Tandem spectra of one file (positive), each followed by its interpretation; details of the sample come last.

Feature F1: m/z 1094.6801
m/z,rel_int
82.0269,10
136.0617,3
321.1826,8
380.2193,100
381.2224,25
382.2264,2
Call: Unassigned. Retention time: 8.0 min.

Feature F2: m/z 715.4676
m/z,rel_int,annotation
60.0451,13,C2H6NO+
119.0857,16,C9H11+
136.0618,11,
155.0856,12,C12H11+
159.1166,12,
211.1481,31,C16H19+
253.1949,100,C19H25+
254.1982,23,
299.2003,96,C20H27O2+
300.2034,22,
Call: Ion formula C44H63N2O6+; adduct and structure open. Estimated probability 0.93. Retention time: 8.0 min.
Possible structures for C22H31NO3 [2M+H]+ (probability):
CC(=O)NC1CC2C(C)(C(=O)O)CCCC2(C)c2ccc(C(C)C)cc21 (in silico): 21%
not listed: 79%

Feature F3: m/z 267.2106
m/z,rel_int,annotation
81.0704,51,C6H9+
95.0859,100,C7H11+
159.1167,96,
169.1011,58,C13H13+ (loss of C7H14)
171.1167,46,
183.1168,53,C14H15+ (loss of C6H12)
197.1324,50,C15H17+ (loss of C5H10)
211.1480,53,C16H19+ (loss of C4H8)
225.1635,48,C17H21+ (loss of C3H6)
267.2103,90,precursor
Call: Ion formula C20H27+; adduct and structure open. Estimated probability 1.00. Retention time: 8.1 min.

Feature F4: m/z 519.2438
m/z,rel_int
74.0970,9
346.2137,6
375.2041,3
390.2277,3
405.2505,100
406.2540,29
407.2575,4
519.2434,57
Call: No confident match or formula. Retention time: 8.1 min.

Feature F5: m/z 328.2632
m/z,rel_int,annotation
69.0704,28,C5H9+
81.0704,33,C6H9+
95.0859,32,C7H11+
109.1015,31,C8H13+
123.1169,86,
131.0856,29,
133.1012,32,
147.1167,27,
269.2260,100,C20H29+ (loss of C2H5NO)
328.2631,42,precursor
Call: Ion formula C22H34NO+; adduct and structure open. This ion alone may not settle the call. Estimated probability 0.96. Retention time: 8.1 min.

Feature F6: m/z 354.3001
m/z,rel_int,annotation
60.0450,38,C2H6NO+
69.0705,43,C5H9+
74.0970,43,C4H12N+
81.0704,44,C6H9+
82.0656,100,C5H8N+
83.0861,29,C6H11+
95.0859,33,C7H11+
110.0605,26,C6H8NO+
209.1897,32,C14H25O+
336.2896,69,C21H38NO2+ (loss of H2O)
Call: Ion C21H40NO3+, likely [M+H]+ of C21H39NO3; structure open. Estimated probability 0.84. Retention time: 8.2 min.

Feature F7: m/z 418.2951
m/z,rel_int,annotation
57.0706,16,C4H9+
71.0862,8,C5H11+
74.0970,100,
81.0704,11,C6H9+
93.0703,7,C7H9+
95.0859,12,C7H11+
107.0858,9,C8H11+
121.1016,8,
133.1014,7,
136.0619,8,
Call: Ion formula C25H40NO4+; adduct and structure open. Estimated probability 0.99. Retention time: 8.2 min.

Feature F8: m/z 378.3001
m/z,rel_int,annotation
74.0970,100,
81.0705,27,C6H9+
95.0860,37,C7H11+
107.0859,32,C8H11+
121.1013,36,
131.0856,46,
133.1013,26,
157.1011,35,
171.1169,35,
183.1169,36,C14H15+
Call: Ion formula C23H40NO3+; adduct and structure open. Estimated probability 0.97. Retention time: 8.2 min.

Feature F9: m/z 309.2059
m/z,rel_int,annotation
81.0703,42,C6H9+
83.0860,54,C6H11+
93.0703,44,C7H9+
95.0859,100,C7H11+
109.1014,55,C8H13+
111.0080,39,C5H3O3+
111.0807,42,C7H11O+
119.0857,44,C9H11+
137.0960,100,C9H13O+
309.2072,50,precursor
Call: Ion formula C18H29O4+; adduct and structure open. Estimated probability 1.00. Retention time: 8.3 min.

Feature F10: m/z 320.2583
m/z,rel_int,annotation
60.0451,42,C2H6NO+
95.0859,62,C7H11+
107.0858,86,C8H11+
109.0651,62,C7H9O+
109.1015,44,C8H13+
121.1013,52,
173.1327,47,
187.1481,40,C14H19+
243.2104,52,C18H27+ (loss of C2H7NO2)
261.2210,100,C18H29O+ (loss of C2H5NO)
Call: Ion formula C20H34NO2+; adduct and structure open. Estimated probability 0.97. Retention time: 8.4 min.

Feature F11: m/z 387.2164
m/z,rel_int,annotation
74.0970,16,
95.0860,4,C7H11+
101.0237,5,C4H5O3+
131.0856,4,
136.0619,10,
159.0804,5,C11H11O+
173.0961,100,C12H13O+
174.0995,15,
187.1114,5,C13H15O+
269.1900,11,C19H25O+
Call: Ion C23H31O5+, likely [M+H]+ of C23H30O5; structure open. Estimated probability 0.96. Retention time: 8.4 min.
Possible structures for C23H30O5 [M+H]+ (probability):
CC(=O)c1ccc2c(c1)CCC1C(C)(COC(=O)CCC(=O)O)CCCC21C: 32%
CC1=C2CCC3(C)CCCC3(OC(=O)CCC(=O)O)C2CC2CCC(=O)C=C12: 5%
not listed: 63%

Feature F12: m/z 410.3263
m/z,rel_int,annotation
57.0706,10,C4H9+
74.0970,100,
81.0704,8,C6H9+
95.0859,8,C7H11+
107.0858,11,C8H11+
109.1015,9,C8H13+
123.1168,10,
133.1012,16,
197.1327,9,C15H17+
253.1950,11,
Call: Ion formula C24H44NO4+; adduct and structure open. Estimated probability 0.97. Retention time: 8.4 min.

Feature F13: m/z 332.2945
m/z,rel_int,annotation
60.0451,32,C2H6NO+
81.0704,28,C6H9+
95.0859,29,C7H11+
107.0859,22,C8H11+
109.1015,25,C8H13+
121.1014,27,
135.1169,21,
149.1325,31,C11H17+
231.1376,20,
332.2945,100,precursor
Call: Ion formula C22H38NO+; adduct and structure open. Estimated probability 1.00. Retention time: 8.4 min.

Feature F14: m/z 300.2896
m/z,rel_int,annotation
56.0501,28,C3H6N+
69.0705,35,C5H9+
81.0704,45,C6H9+
95.0859,52,C7H11+
107.0858,32,C8H11+
109.1014,38,C8H13+
121.1014,28,
133.1010,28,
149.0960,59,
282.2789,100,C18H36NO+ (loss of H2O)
Call: Ion C18H38NO2+, likely [M+H]+ of C18H37NO2; structure open. Estimated probability 1.00. Retention time: 8.4 min.

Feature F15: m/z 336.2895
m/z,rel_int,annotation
74.0970,100,
81.0704,27,C6H9+
93.0704,23,C7H9+
95.0860,28,C7H11+
101.0602,15,C5H9O2+
107.0860,16,C8H11+
109.1015,16,C8H13+
119.0858,21,C9H11+
121.1015,32,
135.1169,16,
Call: Ion formula C21H38NO2+; adduct and structure open. Estimated probability 1.00. Retention time: 8.4 min.

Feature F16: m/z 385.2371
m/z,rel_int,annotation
74.0970,75,
81.0704,34,C6H9+
95.0859,100,C7H11+
159.1168,83,
169.1013,36,C13H13+
171.1170,30,
173.1325,66,
183.1168,45,C14H15+
225.1637,36,C17H21+
267.2101,32,C20H27+
Call: Ion formula C24H33O4+; adduct and structure open. Estimated probability 1.00. Retention time: 8.5 min.

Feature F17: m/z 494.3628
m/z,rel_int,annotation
57.0705,14,C4H9+
74.0970,100,C4H12N+
95.0859,13,C7H11+
107.0858,13,C8H11+
109.1014,13,C8H13+
133.1011,26,
135.1169,29,
173.1324,36,
255.2101,16,C19H27+
494.3649,13,precursor
Call: Ion formula C32H48NO3+; adduct and structure open. This ion alone may not settle the call. Estimated probability 0.97. Retention time: 8.5 min.

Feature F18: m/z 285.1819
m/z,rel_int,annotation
57.0705,45,C4H9+
60.0451,34,
69.0705,42,C5H9+
81.0704,54,C6H9+
95.0858,56,C7H11+
109.1014,46,C8H13+
123.1169,30,
145.1013,30,
147.0807,38,C10H11O+
285.1822,100,precursor
Call: Ion formula C17H26NaO2+; adduct and structure open. This ion alone may not settle the call. Estimated probability 0.92. Retention time: 8.5 min.

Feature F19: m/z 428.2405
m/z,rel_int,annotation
74.0970,43,C4H12N+
95.0859,27,C7H11+
107.0858,37,C8H11+
121.1013,49,
123.1169,40,
133.1012,26,
173.1322,29,
255.2104,100,C19H27+
256.2073,51,
428.2381,33,precursor
Call: Ion formula C23H35NNaO5+; adduct and structure open. This ion alone may not settle the call. Estimated probability 0.95. Retention time: 8.5 min.

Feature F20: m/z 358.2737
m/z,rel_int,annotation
60.0450,22,C2H6NO+
74.0970,100,C4H12N+
95.0859,12,C7H11+
109.1014,17,C8H13+
121.1013,12,
133.1011,11,
147.1167,22,
199.1481,13,C15H19+
255.2103,63,C19H27+
301.2158,23,C20H29O2+ (loss of C3H7N)
Call: Ion formula C23H36NO2+; adduct and structure open. Estimated probability 0.94. Retention time: 8.5 min.

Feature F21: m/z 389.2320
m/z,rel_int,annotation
69.0704,19,C5H9+
74.0970,34,
95.0860,20,C7H11+
109.1014,20,C8H13+
123.1169,19,
136.0617,20,
161.0960,100,C11H13O+
163.1121,18,C11H15O+
175.1117,85,C12H15O+
271.2054,29,C19H27O+
Call: Ion C23H33O5+, likely [M+H]+ of C23H32O5; structure open. Estimated probability 0.95. Retention time: 8.6 min.

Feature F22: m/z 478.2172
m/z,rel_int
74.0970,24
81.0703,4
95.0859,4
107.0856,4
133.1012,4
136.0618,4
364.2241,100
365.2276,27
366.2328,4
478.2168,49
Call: Not annotated. Retention time: 8.6 min.

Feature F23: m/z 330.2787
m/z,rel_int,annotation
60.0450,52,C2H6NO+
95.0859,48,C7H11+
98.0968,53,C6H12N+
109.1014,79,C8H13+
119.0857,63,C9H11+
133.1012,65,
147.1168,100,
163.1480,79,C12H19+
271.2415,85,C20H31+ (loss of C2H5NO)
330.2781,64,precursor
Call: Ion formula C22H36NO+; adduct and structure open. Class: Prenol lipids. Estimated probability 0.97. Retention time: 8.6 min.

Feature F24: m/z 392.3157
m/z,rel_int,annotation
74.0970,19,C4H12N+
121.1013,6,
129.0699,6,C10H9+
145.0647,14,C10H9O+
159.0803,60,C11H11O+
161.0959,5,C11H13O+
185.0960,100,C13H13O+
197.0961,6,C14H13O+
199.1115,7,C14H15O+
211.1116,5,C15H15O+
Call: Ion formula probably C24H42NO3+. Estimated probability 0.87. Retention time: 8.7 min.

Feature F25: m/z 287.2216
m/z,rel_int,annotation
69.0705,51,C5H9+
81.0704,74,C6H9+
95.0860,94,C7H11+
107.0858,46,C8H11+
109.1015,73,C8H13+
121.1015,62,
135.1171,52,
147.1168,44,
159.1169,44,
191.1793,100,C14H23+ (loss of C2H8O4)
Call: Ion C16H31O4+, likely [M+H]+ of C16H30O4; structure open. Estimated probability 0.94. Retention time: 8.7 min.

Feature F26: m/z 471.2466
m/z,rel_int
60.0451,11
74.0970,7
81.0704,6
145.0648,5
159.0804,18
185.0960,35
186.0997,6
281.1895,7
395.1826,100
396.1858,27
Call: Unknown. Retention time: 8.7 min.

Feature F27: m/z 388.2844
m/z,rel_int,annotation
57.0706,11,C4H9+
69.0705,6,C5H9+
74.0970,100,C4H12N+
81.0704,8,C6H9+
95.0861,8,C7H11+
107.0859,7,C8H11+
109.1016,6,C8H13+
136.0619,51,
193.0861,7,C11H13O3+
330.2643,6,
Call: Ion formula C24H38NO3+; adduct and structure open. Estimated probability 1.00. Retention time: 8.8 min.

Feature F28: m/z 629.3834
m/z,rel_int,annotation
147.0805,4,
187.1116,94,C13H15O+
188.1150,14,
199.1119,7,C14H15O+
213.1275,5,C15H17O+
227.1429,6,C16H19O+
269.1897,9,C19H25O+
315.1951,100,C20H27O3+
316.1986,25,
317.2065,5,
Call: Ion formula C40H53O6+; adduct and structure open. Estimated probability 0.96. Retention time: 8.8 min.

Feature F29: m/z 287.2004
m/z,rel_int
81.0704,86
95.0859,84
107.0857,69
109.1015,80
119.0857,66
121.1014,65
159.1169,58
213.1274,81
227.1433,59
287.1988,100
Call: Unknown. Retention time: 8.9 min.

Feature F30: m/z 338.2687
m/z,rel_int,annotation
60.0450,100,C2H6NO+
67.0548,44,C5H7+
69.0705,24,C5H9+
74.0970,28,C4H12N+
81.0703,71,C6H9+
93.0703,35,C7H9+
95.0859,76,C7H11+
107.0858,27,C8H11+
109.1014,40,C8H13+
121.1012,28,
Call: Ion formula C20H36NO3+; adduct and structure open. Estimated probability 1.00. Retention time: 8.9 min.

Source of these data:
Source given for the study: environmental samples
Acquired on: Q Exactive HF
Preparation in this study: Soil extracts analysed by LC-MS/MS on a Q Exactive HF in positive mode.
Setting: forest
Material: forest soil
Method: positive mode LC-MS/MS, Q Exactive HF
Study: Tuebingen Forest Soil Meta-Metabolome
